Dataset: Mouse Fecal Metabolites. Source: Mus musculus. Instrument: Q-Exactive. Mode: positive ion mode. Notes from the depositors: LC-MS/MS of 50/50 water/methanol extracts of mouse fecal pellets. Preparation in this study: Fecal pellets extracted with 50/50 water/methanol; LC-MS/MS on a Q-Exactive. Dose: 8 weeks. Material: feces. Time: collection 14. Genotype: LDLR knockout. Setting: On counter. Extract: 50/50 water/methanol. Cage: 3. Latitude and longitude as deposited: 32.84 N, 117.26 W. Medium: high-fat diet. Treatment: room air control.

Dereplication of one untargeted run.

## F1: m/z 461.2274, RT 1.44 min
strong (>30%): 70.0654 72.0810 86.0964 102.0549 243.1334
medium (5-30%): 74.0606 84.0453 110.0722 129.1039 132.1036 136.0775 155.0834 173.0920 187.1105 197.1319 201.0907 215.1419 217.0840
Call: Ion C19H33N4O9+, likely [M+H]+ of C19H32N4O9; structure open. Likely class: Polypeptides.
Peak formulas, by exact mass: 243.1334: C11H19N2O4+; 201.0907: C13H13O2+; 197.1319: C15H17+; 173.0920: C7H13N2O3+; 110.0722: C5H8N3+; 102.0549: C4H8NO2+; 86.0964: C5H12N+; 84.0453: C4H6NO+; 74.0606: C3H8NO+; 72.0810: C4H10N+; 70.0654: C4H8N+

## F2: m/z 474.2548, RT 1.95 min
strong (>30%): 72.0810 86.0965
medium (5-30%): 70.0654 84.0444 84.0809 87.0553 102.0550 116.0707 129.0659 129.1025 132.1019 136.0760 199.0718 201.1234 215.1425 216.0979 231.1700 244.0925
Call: Ion C20H36N5O8+, likely [M+H]+ of C20H35N5O8; structure open.
Peak formulas, by exact mass: 244.0925: C9H14N3O5+; 231.1700: C11H23N2O3+; 216.0979: C8H14N3O4+; 215.1425: C15H19O+; 201.1234: C9H17N2O3+; 199.0718: C8H11N2O4+; 136.0760: C8H10NO+; 132.1019: C6H14NO2+; 129.1025: C6H13N2O+; 129.0659: C5H9N2O2+; 116.0707: C5H10NO2+; 102.0550: C4H8NO2+; 87.0553: C3H7N2O+; 86.0965: C5H12N+; 84.0809: C5H10N+; 84.0444: C4H6NO+; 72.0810: C4H10N+; 70.0654: C4H8N+

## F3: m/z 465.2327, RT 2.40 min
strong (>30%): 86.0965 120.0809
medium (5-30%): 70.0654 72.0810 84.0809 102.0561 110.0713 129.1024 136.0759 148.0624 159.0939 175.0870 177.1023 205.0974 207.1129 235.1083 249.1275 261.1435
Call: Ion C22H33N4O7+, likely [M+H]+ of C22H32N4O7; structure open. Likely class: Polypeptides.
Peak formulas, by exact mass: 261.1435: C11H21N2O5+; 249.1275: C18H17O+; 235.1083: C12H15N2O3+; 207.1129: C11H15N2O2+; 205.0974: C11H13N2O2+; 177.1023: C10H13N2O+; 175.0870: C10H11N2O+; 136.0759: C8H10NO+; 129.1024: C6H13N2O+; 120.0809: C8H10N+; 110.0713: C5H8N3+; 102.0561: C4H8NO2+; 86.0965: C5H12N+; 84.0809: C5H10N+; 72.0810: C4H10N+; 70.0654: C4H8N+
Possible structures for C22H32N4O7 [M+H]+ (probability): CC(C)CC(NC(=O)C(Cc1ccccc1)NC(=O)CN)C(=O)NC(CCC(=O)O)C(=O)O (in silico) 13%; not listed 87%

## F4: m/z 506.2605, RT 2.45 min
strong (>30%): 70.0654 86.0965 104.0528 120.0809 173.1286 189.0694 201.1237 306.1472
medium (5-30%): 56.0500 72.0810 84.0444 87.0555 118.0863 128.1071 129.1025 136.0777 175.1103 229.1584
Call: Ion formula C24H36N5O7+; adduct and structure open. This ion alone may not settle the call.
Peak formulas, by exact mass: 229.1584: C16H21O+; 201.1237: C9H17N2O3+; 189.0694: C15H9+; 175.1103: C10H13N3+•; 173.1286: C8H17N2O2+; 129.1025: C6H13N2O+; 128.1071: C7H14NO+; 120.0809: C8H10N+; 118.0863: C5H12NO2+; 87.0555: C3H7N2O+; 86.0965: C5H12N+; 84.0444: C4H6NO+; 72.0810: C4H10N+; 70.0654: C4H8N+; 56.0500: C3H6N+

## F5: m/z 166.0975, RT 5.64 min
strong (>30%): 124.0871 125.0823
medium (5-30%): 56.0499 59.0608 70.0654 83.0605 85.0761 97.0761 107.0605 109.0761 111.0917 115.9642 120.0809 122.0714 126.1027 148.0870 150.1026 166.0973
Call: Ion C8H12N3O+, likely [M+H]+ of C8H11N3O; structure open.
Peak formulas, by exact mass: 166.0973: precursor; 148.0870: C8H10N3+; 124.0871: C6H10N3+; 122.0714: C6H8N3+; 111.0917: C6H11N2+; 109.0761: C6H9N2+; 107.0605: C6H7N2+; 97.0761: C5H9N2+; 85.0761: C4H9N2+; 83.0605: C4H7N2+; 70.0654: C4H8N+; 59.0608: C2H7N2+; 56.0499: C3H6N+
Possible structures for C8H11N3O [M+H]+ (probability): N-(2,5-dimethylpyrimidin-4-yl)acetamide, CC(=O)Nc1nc(C)ncc1C (in silico) 9%; CC(=O)Nc1cnc(C)nc1C (in silico) 4%; CC(=O)Nc1nc(C)cnc1C (in silico) 4%; not listed 83%
